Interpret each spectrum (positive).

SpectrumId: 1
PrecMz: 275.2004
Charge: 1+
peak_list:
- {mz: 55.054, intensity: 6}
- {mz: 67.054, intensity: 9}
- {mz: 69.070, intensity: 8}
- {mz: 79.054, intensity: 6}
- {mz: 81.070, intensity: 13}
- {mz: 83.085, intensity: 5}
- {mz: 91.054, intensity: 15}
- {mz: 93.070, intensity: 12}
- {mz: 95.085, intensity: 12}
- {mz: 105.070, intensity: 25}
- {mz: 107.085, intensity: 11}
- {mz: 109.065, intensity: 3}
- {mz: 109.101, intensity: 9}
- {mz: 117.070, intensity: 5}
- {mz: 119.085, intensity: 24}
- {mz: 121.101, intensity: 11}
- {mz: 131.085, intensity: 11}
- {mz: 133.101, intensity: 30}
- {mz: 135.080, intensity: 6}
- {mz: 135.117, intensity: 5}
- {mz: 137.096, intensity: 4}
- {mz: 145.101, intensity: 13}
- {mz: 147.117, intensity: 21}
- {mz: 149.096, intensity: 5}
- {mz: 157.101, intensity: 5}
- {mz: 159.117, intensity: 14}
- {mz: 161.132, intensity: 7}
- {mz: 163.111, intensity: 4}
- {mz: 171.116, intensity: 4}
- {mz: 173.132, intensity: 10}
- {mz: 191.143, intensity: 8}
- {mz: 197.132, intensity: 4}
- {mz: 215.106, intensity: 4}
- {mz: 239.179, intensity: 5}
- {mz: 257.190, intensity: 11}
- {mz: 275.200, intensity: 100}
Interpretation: The ion is C18H27O2+. Likely class: Fatty Acyls. Estimated probability 1.00. RT 583 s.
Fragment ions: 275.200: precursor | 257.190: C18H25O+ (H2O lost) | 239.179: C18H23+ (2 H2O lost) | 197.132: C15H17+ (C3H10O2 lost) | 191.143: C13H19O+ (C5H8O lost) | 173.132: C13H17+ | 171.116: C13H15+ | 163.111: C11H15O+ | 161.132: C12H17+ | 159.117: C12H15+ | 157.101: C12H13+ | 149.096: C10H13O+ | 147.117: C11H15+ | 145.101: C11H13+ | 137.096: C9H13O+ | 135.117: C10H15+ | 135.080: C9H11O+ | 133.101: C10H13+ | 131.085: C10H11+ | 121.101: C9H13+ | 119.085: C9H11+ | 117.070: C9H9+ | 109.101: C8H13+ | 109.065: C7H9O+ | 107.085: C8H11+ | 105.070: C8H9+ | 95.085: C7H11+ | 93.070: C7H9+ | 91.054: C7H7+ | 83.085: C6H11+ | 81.070: C6H9+ | 79.054: C6H7+ | 69.070: C5H9+ | 67.054: C5H7+ | 55.054: C4H7+

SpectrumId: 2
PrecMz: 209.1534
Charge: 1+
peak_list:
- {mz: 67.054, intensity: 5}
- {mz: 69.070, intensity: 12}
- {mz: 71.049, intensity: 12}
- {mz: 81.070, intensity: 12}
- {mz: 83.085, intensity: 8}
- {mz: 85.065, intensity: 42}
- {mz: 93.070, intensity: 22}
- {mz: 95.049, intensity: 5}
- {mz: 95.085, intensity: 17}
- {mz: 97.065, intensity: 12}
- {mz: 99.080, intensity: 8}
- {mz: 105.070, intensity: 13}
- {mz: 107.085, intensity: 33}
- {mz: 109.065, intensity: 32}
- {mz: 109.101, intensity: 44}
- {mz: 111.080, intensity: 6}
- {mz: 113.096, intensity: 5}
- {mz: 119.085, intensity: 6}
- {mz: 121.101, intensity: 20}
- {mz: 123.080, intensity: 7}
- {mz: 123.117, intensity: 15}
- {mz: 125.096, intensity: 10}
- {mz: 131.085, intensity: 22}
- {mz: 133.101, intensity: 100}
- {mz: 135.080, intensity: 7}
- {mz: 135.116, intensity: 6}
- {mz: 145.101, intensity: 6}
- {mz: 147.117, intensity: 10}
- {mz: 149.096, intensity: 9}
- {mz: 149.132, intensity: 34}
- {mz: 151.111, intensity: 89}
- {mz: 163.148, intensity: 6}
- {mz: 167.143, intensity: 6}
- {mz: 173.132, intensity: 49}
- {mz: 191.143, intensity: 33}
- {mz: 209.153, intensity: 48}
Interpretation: The ion is C13H21O2+. Estimated probability 1.00. RT 580 s.
Fragment ions: 209.153: precursor | 191.143: C13H19O+ (H2O lost) | 173.132: C13H17+ (2 H2O lost) | 167.143: C11H19O+ (C2H2O lost) | 163.148: C12H19+ (CH2O2 lost) | 151.111: C10H15O+ (C3H6O lost) | 149.132: C11H17+ (C2H4O2 lost) | 149.096: C10H13O+ (C3H8O lost) | 147.117: C11H15+ (C2H6O2 lost) | 145.101: C11H13+ (C2H8O2 lost) | 135.116: C10H15+ (C3H6O2 lost) | 135.080: C9H11O+ (C4H10O lost) | 133.101: C10H13+ (C3H8O2 lost) | 131.085: C10H11+ (C3H10O2 lost) | 125.096: C8H13O+ (C5H8O lost) | 123.117: C9H15+ (C4H6O2 lost) | 123.080: C8H11O+ (C5H10O lost) | 121.101: C9H13+ (C4H8O2 lost) | 119.085: C9H11+ (C4H10O2 lost) | 113.096: C7H13O+ (C6H8O lost) | 111.080: C7H11O+ (C6H10O lost) | 109.101: C8H13+ | 109.065: C7H9O+ | 107.085: C8H11+ | 105.070: C8H9+ | 99.080: C6H11O+ | 97.065: C6H9O+ | 95.085: C7H11+ | 95.049: C6H7O+ | 93.070: C7H9+ | 85.065: C5H9O+ | 83.085: C6H11+ | 81.070: C6H9+ | 71.049: C4H7O+ | 69.070: C5H9+ | 67.054: C5H7+

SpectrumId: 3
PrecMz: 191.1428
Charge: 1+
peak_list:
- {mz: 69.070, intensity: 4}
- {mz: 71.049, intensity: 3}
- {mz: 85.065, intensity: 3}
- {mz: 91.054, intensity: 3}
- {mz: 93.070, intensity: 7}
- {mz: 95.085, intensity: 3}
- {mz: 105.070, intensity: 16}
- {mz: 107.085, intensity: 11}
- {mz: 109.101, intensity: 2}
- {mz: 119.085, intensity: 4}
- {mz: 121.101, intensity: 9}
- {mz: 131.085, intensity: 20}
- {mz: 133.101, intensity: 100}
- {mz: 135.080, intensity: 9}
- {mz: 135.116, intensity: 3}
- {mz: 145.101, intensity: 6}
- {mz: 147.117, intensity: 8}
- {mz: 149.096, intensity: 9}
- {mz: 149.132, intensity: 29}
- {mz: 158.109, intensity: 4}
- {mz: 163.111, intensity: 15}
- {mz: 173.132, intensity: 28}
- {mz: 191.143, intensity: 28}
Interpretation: The ion is C13H19O+. Estimated probability 1.00. RT 581 s.
Fragment ions: 191.143: precursor | 173.132: C13H17+ (H2O lost) | 163.111: C11H15O+ (C2H4 lost) | 149.132: C11H17+ (C2H2O lost) | 149.096: C10H13O+ (C3H6 lost) | 147.117: C11H15+ (C2H4O lost) | 145.101: C11H13+ (C2H6O lost) | 135.080: C9H11O+ (C4H8 lost) | 133.101: C10H13+ (C3H6O lost) | 131.085: C10H11+ (C3H8O lost) | 121.101: C9H13+ (C4H6O lost) | 119.085: C9H11+ (C4H8O lost) | 107.085: C8H11+ (C5H8O lost) | 105.070: C8H9+ (C5H10O lost) | 93.070: C7H9+ (C6H10O lost)

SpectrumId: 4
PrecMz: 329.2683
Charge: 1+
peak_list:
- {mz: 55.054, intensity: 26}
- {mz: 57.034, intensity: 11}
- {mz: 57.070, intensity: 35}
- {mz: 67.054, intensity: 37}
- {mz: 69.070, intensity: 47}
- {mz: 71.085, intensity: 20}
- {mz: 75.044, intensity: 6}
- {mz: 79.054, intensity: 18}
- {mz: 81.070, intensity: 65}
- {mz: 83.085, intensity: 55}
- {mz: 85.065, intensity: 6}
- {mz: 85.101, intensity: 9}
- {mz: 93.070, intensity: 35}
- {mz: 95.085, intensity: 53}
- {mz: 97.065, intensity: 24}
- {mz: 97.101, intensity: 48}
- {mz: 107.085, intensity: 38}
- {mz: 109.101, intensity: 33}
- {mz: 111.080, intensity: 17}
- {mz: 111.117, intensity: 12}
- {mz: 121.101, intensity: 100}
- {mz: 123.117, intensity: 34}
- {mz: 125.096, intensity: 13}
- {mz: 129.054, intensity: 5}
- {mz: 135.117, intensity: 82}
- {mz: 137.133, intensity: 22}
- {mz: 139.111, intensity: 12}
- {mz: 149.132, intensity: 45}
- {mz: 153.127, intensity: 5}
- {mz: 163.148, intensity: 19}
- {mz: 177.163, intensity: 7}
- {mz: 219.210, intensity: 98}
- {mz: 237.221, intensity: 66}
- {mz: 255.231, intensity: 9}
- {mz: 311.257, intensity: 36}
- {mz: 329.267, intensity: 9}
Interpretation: The ion is C19H37O4+. Likely class: Glycerolipids. Estimated probability 1.00. RT 582 s.
Fragment ions: 329.267: precursor | 311.257: C19H35O3+ (H2O lost) | 255.231: C16H31O2+ (C3H6O2 lost) | 237.221: C16H29O+ (C3H8O3 lost) | 219.210: C16H27+ | 177.163: C13H21+ | 163.148: C12H19+ | 153.127: C10H17O+ | 149.132: C11H17+ | 139.111: C9H15O+ | 137.133: C10H17+ | 135.117: C10H15+ | 129.054: C6H9O3+ | 125.096: C8H13O+ | 123.117: C9H15+ | 121.101: C9H13+ | 111.117: C8H15+ | 111.080: C7H11O+ | 109.101: C8H13+ | 107.085: C8H11+ | 97.101: C7H13+ | 97.065: C6H9O+ | 95.085: C7H11+ | 93.070: C7H9+ | 85.101: C6H13+ | 85.065: C5H9O+ | 83.085: C6H11+ | 81.070: C6H9+ | 79.054: C6H7+ | 75.044: C3H7O2+ | 71.085: C5H11+ | 69.070: C5H9+ | 67.054: C5H7+ | 57.070: C4H9+ | 57.034: C3H5O+ | 55.054: C4H7+

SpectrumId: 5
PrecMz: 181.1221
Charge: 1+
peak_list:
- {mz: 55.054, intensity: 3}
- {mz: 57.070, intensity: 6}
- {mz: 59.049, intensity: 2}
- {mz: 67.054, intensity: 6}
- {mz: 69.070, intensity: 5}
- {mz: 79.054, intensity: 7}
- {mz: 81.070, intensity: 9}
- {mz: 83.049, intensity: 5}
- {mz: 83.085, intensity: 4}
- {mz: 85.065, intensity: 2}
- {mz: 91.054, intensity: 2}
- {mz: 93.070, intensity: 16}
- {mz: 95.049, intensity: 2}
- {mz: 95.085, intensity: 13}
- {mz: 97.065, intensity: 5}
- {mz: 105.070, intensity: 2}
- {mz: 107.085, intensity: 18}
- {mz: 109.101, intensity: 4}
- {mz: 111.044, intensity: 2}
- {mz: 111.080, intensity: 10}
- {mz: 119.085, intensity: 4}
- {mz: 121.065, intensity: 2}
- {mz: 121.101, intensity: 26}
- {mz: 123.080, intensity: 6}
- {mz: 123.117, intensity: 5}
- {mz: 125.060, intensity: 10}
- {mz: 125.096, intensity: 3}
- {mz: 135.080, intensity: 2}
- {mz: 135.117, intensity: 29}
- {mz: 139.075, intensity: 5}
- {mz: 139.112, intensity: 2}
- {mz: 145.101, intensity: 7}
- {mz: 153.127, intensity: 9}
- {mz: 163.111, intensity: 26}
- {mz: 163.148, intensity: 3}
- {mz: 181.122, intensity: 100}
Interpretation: [M+H]+, C11H16O2, CC1(C)CCCC2(C)OC(=O)C=C12, Dihydroactinidiolide [level 2]. Belongs to Organoheterocyclic compounds / Benzofurans. RT 583 s.
Fragment ions: 181.122: precursor | 163.111: C11H15O+ (H2O lost) | 153.127: C10H17O+ (CO lost) | 145.101: C11H13+ (2 H2O lost) | 139.075: C8H11O2+ (C3H6 lost) | 135.117: C10H15+ (CH2O2 lost) | 125.060: C7H9O2+ (C4H8 lost) | 123.080: C8H11O+ (C3H6O lost) | 121.101: C9H13+ (C2H4O2 lost) | 121.065: C8H9O+ (C3H8O lost) | 119.085: C9H11+ (C2H6O2 lost) | 111.044: C6H7O2+ (C5H10 lost) | 109.101: C8H13+ (C3H4O2 lost) | 107.085: C8H11+ (C3H6O2 lost) | 105.070: C8H9+ (C3H8O2 lost) | 97.065: C6H9O+ (C5H8O lost) | 95.085: C7H11+ (C4H6O2 lost) | 93.070: C7H9+ (C4H8O2 lost) | 91.054: C7H7+ (C4H10O2 lost) | 83.085: C6H11+ (C5H6O2 lost) | 81.070: C6H9+ | 79.054: C6H7+ | 69.070: C5H9+ | 67.054: C5H7+ | 59.049: C3H7O+ | 57.070: C4H9+ | 55.054: C4H7+

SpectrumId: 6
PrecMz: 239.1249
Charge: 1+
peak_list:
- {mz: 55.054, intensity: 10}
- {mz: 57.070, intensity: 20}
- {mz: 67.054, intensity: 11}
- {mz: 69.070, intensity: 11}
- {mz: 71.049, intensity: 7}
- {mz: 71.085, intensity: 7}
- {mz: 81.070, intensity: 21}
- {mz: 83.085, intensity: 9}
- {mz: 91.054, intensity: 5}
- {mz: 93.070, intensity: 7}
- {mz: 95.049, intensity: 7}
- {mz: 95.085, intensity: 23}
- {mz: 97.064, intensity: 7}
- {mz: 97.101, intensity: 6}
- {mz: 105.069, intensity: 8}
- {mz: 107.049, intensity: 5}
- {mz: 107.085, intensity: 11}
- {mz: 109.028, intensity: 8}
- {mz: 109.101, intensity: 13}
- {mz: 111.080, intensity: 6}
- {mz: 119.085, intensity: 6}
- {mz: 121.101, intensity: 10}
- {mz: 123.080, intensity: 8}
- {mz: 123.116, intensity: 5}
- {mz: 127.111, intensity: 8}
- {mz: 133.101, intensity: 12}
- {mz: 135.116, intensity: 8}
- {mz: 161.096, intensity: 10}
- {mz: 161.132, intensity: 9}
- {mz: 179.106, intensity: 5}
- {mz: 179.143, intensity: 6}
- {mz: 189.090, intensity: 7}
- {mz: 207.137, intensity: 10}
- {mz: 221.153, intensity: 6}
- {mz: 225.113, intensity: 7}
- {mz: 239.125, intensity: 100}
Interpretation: Likely formula C11H20O4 ([M+Na]+, ion C11H20NaO4+). Estimated probability 0.94. RT 580 s.
Fragment ions: 239.125: precursor | 179.106: C11H15O2+ (H5NaO2 lost) | 161.096: C11H13O+ (H7NaO3 lost) | 135.116: C10H15+ | 133.101: C10H13+ | 127.111: C8H15O+ | 123.116: C9H15+ | 123.080: C8H11O+ | 121.101: C9H13+ | 119.085: C9H11+ | 111.080: C7H11O+ | 109.101: C8H13+ | 109.028: C6H5O2+ | 107.085: C8H11+ | 107.049: C7H7O+ | 105.069: C8H9+ | 97.101: C7H13+ | 97.064: C6H9O+ | 95.085: C7H11+ | 95.049: C6H7O+ | 93.070: C7H9+ | 91.054: C7H7+ | 83.085: C6H11+ | 81.070: C6H9+ | 71.085: C5H11+ | 71.049: C4H7O+ | 69.070: C5H9+ | 67.054: C5H7+ | 57.070: C4H9+ | 55.054: C4H7+

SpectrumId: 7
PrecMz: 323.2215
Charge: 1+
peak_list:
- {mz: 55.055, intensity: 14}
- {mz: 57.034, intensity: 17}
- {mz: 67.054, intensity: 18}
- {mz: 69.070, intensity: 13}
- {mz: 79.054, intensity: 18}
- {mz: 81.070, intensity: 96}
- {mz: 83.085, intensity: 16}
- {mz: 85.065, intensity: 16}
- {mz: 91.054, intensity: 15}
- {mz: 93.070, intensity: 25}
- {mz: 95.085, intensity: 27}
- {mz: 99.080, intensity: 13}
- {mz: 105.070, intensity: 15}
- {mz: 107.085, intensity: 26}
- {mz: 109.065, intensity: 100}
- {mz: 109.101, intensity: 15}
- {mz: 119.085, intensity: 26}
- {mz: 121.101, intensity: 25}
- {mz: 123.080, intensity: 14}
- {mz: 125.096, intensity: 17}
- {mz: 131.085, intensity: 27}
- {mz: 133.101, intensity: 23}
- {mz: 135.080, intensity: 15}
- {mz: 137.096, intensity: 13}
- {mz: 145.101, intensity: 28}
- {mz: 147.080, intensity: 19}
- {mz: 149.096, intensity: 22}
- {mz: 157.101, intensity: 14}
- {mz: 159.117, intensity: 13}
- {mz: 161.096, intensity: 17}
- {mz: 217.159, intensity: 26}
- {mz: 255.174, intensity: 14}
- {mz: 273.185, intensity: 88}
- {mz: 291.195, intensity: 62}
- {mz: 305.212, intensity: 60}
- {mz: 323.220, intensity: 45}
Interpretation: The ion is C19H31O4+. Estimated probability 1.00. RT 581 s.
Fragment ions: 323.220: precursor | 291.195: C18H27O3+ (CH4O lost) | 273.185: C18H25O2+ (CH6O2 lost) | 255.174: C18H23O+ (CH8O3 lost) | 217.159: C15H21O+ | 161.096: C11H13O+ | 159.117: C12H15+ | 157.101: C12H13+ | 149.096: C10H13O+ | 147.080: C10H11O+ | 145.101: C11H13+ | 137.096: C9H13O+ | 135.080: C9H11O+ | 133.101: C10H13+ | 131.085: C10H11+ | 125.096: C8H13O+ | 123.080: C8H11O+ | 121.101: C9H13+ | 119.085: C9H11+ | 109.101: C8H13+ | 109.065: C7H9O+ | 107.085: C8H11+ | 105.070: C8H9+ | 99.080: C6H11O+ | 95.085: C7H11+ | 93.070: C7H9+ | 91.054: C7H7+ | 85.065: C5H9O+ | 83.085: C6H11+ | 81.070: C6H9+ | 79.054: C6H7+ | 69.070: C5H9+ | 67.054: C5H7+ | 57.034: C3H5O+ | 55.055: C4H7+

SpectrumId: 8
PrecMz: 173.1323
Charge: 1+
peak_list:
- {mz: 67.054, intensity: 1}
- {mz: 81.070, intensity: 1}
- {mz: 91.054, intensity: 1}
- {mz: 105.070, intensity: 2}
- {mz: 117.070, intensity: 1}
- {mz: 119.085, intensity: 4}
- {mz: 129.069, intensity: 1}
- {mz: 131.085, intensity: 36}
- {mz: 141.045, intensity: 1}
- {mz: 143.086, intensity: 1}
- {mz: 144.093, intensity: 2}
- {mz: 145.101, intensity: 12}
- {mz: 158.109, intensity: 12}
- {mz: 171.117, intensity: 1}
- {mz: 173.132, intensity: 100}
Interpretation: The ion is C13H17+. Estimated probability 1.00. RT 581 s.
Fragment ions: 173.132: precursor | 158.109: C12H14+• | 145.101: C11H13+ (C2H4 lost) | 143.086: C11H11+ (C2H6 lost) | 131.085: C10H11+ (C3H6 lost) | 119.085: C9H11+ (C4H6 lost) | 105.070: C8H9+ (C5H8 lost)

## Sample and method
Source given for the study: environmental samples
Sample: method: laboratory 16; material: algae extract; extract: PPL solid-phase extraction
Dataset: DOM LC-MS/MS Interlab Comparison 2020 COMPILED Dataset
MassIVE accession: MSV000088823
